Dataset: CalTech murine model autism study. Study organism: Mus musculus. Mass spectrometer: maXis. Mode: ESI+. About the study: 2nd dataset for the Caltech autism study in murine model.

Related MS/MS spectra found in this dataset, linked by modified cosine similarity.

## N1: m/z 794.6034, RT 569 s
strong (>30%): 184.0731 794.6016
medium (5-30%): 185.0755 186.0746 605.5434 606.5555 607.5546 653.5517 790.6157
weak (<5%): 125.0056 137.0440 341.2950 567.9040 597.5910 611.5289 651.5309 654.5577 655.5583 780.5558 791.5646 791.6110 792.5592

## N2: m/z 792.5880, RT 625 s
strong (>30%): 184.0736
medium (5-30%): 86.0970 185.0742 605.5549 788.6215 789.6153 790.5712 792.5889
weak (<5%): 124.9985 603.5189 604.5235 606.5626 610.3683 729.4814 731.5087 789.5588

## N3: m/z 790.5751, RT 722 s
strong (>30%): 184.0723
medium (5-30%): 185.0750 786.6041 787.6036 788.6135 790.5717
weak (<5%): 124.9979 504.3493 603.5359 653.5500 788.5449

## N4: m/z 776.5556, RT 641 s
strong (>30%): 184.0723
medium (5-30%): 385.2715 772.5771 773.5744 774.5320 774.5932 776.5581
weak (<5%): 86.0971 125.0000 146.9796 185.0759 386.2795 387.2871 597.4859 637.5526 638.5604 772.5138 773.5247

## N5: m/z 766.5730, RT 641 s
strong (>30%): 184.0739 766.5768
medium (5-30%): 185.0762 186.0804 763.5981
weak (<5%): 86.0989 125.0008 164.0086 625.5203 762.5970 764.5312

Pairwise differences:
N5 to N3: +24.0021, +C2
N5 to N1: +28.0304, +C2H4
N4 to N3: +14.0195, +CH2
N3 to N2: +2.0129, +H2

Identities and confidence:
N5: Level 3: PC O-36:5 | C44H80NO7P | [M+H]+.
N3: Level 3: PC O-38:7 | C46H80NO7P | [M+H]+.
N1: Lipid: PC O-38:5 (C46H84NO7P, [M+H]+).
N4: C45H79NO7P+; most likely C45H78NO7P as [M+H]+. No structure assigned. Likely class: Glycerophospholipids.
N2: Level 3: PC O-38:6 | C46H82NO7P | [M+H]+.
